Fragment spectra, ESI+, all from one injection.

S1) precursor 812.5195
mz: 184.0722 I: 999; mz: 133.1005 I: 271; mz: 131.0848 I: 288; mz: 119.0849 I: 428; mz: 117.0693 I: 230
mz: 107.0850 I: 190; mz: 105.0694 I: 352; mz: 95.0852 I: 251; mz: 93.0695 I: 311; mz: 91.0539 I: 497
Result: Ion formula C47H75NO8P+; adduct and structure open. Class: Glycerophospholipids. Confidence 1.00. It comes off at 44.1 min.
Peak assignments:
  m/z 184.0722 C5H15NO4P+
  m/z 133.1005 C10H13+
  m/z 131.0848 C10H11+
  m/z 119.0849 C9H11+
  m/z 117.0693 C9H9+
  m/z 107.0850 C8H11+
  m/z 105.0694 C8H9+
  m/z 95.0852 C7H11+
  m/z 93.0695 C7H9+
  m/z 91.0539 C7H7+

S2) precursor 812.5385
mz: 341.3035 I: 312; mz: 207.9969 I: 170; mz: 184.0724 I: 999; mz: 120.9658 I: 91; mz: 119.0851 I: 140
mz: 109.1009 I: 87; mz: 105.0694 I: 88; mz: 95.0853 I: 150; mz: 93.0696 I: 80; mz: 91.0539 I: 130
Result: C44H79NO10P+; most likely C44H78NO10P as [M+H]+. No structure assigned. Confidence 0.99. It comes off at 45.4 min.
Peak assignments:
  m/z 341.3035 C21H41O3+
  m/z 184.0724 C5H15NO4P+
  m/z 119.0851 C9H11+
  m/z 109.1009 C8H13+
  m/z 105.0694 C8H9+
  m/z 95.0853 C7H11+
  m/z 93.0696 C7H9+
  m/z 91.0539 C7H7+

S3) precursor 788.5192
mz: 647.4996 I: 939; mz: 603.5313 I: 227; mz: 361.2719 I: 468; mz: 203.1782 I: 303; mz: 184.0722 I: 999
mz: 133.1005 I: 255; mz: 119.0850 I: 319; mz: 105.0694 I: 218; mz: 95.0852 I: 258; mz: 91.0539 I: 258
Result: Ion formula C45H75NO8P+; adduct and structure open. Class: Glycerophospholipids. Confidence 1.00. It comes off at 45.8 min.
Peak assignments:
  m/z 647.4996 C43H67O4+
  m/z 603.5313 C39H71O4+
  m/z 361.2719 C23H37O3+
  m/z 203.1782 C15H23+
  m/z 184.0722 C5H15NO4P+
  m/z 133.1005 C10H13+
  m/z 119.0850 C9H11+
  m/z 105.0694 C8H9+
  m/z 95.0852 C7H11+
  m/z 91.0539 C7H7+

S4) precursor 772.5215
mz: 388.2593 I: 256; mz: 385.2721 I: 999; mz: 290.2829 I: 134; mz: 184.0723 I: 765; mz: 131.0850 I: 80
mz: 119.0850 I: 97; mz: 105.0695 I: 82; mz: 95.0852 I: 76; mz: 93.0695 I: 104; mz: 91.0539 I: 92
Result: Ion formula C45H75NO7P+; adduct and structure open. Class: Glycerophospholipids. Confidence 0.99. It comes off at 48.4 min.
Peak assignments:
  m/z 388.2593 C20H39NO4P+
  m/z 385.2721 C25H37O3+
  m/z 290.2829 C20H36N+
  m/z 184.0723 C5H15NO4P+
  m/z 131.0850 C10H11+
  m/z 119.0850 C9H11+
  m/z 105.0695 C8H9+
  m/z 95.0852 C7H11+
  m/z 93.0695 C7H9+
  m/z 91.0539 C7H7+

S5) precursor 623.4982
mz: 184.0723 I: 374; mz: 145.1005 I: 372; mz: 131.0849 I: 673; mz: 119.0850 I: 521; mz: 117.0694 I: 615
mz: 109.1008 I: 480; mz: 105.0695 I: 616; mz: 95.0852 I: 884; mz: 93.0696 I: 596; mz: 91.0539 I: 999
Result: Precursor ion composition C41H67O4+; no structure assigned. It comes off at 49.0 min.
Peak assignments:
  m/z 184.0723 C9H12O4+•
  m/z 145.1005 C11H13+
  m/z 131.0849 C10H11+
  m/z 119.0850 C9H11+
  m/z 117.0694 C9H9+
  m/z 109.1008 C8H13+
  m/z 105.0695 C8H9+
  m/z 95.0852 C7H11+
  m/z 93.0696 C7H9+
  m/z 91.0539 C7H7+

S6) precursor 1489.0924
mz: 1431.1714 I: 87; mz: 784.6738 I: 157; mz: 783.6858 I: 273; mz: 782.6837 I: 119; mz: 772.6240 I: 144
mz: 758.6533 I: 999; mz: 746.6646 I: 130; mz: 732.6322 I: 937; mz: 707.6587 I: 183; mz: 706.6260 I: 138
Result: Unassigned. It comes off at 49.2 min.

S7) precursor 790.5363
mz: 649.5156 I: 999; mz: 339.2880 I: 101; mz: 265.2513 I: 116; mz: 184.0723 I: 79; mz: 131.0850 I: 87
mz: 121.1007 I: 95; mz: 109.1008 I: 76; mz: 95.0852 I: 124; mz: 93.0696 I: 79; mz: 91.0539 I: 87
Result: Ion formula C45H77NO8P+; adduct and structure open. Class: Glycerophospholipids. Confidence 1.00. It comes off at 49.7 min.
Peak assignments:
  m/z 649.5156 C43H69O4+
  m/z 339.2880 C21H39O3+
  m/z 265.2513 C18H33O+
  m/z 184.0723 C5H15NO4P+
  m/z 131.0850 C10H11+
  m/z 121.1007 C9H13+
  m/z 109.1008 C8H13+
  m/z 95.0852 C7H11+
  m/z 93.0696 C7H9+
  m/z 91.0539 C7H7+

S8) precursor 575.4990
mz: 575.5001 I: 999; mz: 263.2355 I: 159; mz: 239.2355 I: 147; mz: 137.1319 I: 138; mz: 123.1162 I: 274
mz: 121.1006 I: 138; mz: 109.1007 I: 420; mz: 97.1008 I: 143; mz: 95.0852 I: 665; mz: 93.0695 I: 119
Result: Ion formula C37H67O4+; adduct and structure open. Confidence 0.99. It comes off at 50.7 min.
Peak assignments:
  m/z 575.5001 C37H67O4+ (precursor)
  m/z 263.2355 C18H31O+
  m/z 239.2355 C16H31O+
  m/z 137.1319 C10H17+
  m/z 123.1162 C9H15+
  m/z 121.1006 C9H13+
  m/z 109.1007 C8H13+
  m/z 97.1008 C7H13+
  m/z 95.0852 C7H11+
  m/z 93.0695 C7H9+

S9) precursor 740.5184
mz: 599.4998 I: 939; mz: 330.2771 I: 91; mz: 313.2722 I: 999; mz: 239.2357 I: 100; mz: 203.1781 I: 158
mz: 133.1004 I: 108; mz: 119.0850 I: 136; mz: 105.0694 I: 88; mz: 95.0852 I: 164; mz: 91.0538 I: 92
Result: Level 3: PE 36:4 | C41H74NO8P | [M+H]+. It comes off at 50.9 min.
Peak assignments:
  m/z 599.4998 C39H67O4+
  m/z 330.2771 C22H36NO+
  m/z 313.2722 C19H37O3+
  m/z 239.2357 C16H31O+
  m/z 203.1781 C15H23+
  m/z 133.1004 C10H13+
  m/z 119.0850 C9H11+
  m/z 105.0694 C8H9+
  m/z 95.0852 C7H11+
  m/z 91.0538 C7H7+

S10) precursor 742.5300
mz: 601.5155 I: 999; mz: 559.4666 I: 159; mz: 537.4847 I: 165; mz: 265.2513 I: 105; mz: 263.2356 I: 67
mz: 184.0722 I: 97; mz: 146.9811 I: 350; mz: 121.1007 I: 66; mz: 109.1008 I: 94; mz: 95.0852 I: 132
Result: Ion formula C41H77NO8P+; adduct and structure open. Class: Glycerophospholipids. Confidence 1.00. It comes off at 51.2 min.
Peak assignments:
  m/z 601.5155 C39H69O4+
  m/z 537.4847 C34H65O4+
  m/z 265.2513 C18H33O+
  m/z 263.2356 C18H31O+
  m/z 184.0722 C5H15NO4P+
  m/z 121.1007 C9H13+
  m/z 109.1008 C8H13+
  m/z 95.0852 C7H11+

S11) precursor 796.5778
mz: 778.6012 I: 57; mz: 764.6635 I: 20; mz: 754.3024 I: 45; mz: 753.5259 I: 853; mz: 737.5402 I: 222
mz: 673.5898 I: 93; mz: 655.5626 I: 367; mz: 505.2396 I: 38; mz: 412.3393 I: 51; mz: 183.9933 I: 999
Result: Level 3: PE 40:4 | C45H82NO8P | [M+H]+. Only the total of carbons and double bonds is known. It comes off at 51.8 min.
Peak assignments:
  m/z 753.5259 C42H76NO8P+•
  m/z 655.5626 C43H75O4+
  m/z 412.3393 C24H46NO4+

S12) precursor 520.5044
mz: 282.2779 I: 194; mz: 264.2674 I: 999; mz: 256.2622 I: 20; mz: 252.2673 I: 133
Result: [M+H-H2O]+ of Cer 18:1;O2/16:0, C34H67NO3 (rule-based lipid annotation). Double-bond positions are not determined. It comes off at 53.2 min.
Peak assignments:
  m/z 282.2779 C18H36NO+
  m/z 264.2674 C18H34N+
  m/z 252.2673 C17H34N+

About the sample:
Organism: Mus musculus
MS platform: LTQ Orbitrap Velos
This injection: time: 4 days; material: lung; method: lipidomics LC-MS/MS positive mode, LTQ Orbitrap Velos
Project: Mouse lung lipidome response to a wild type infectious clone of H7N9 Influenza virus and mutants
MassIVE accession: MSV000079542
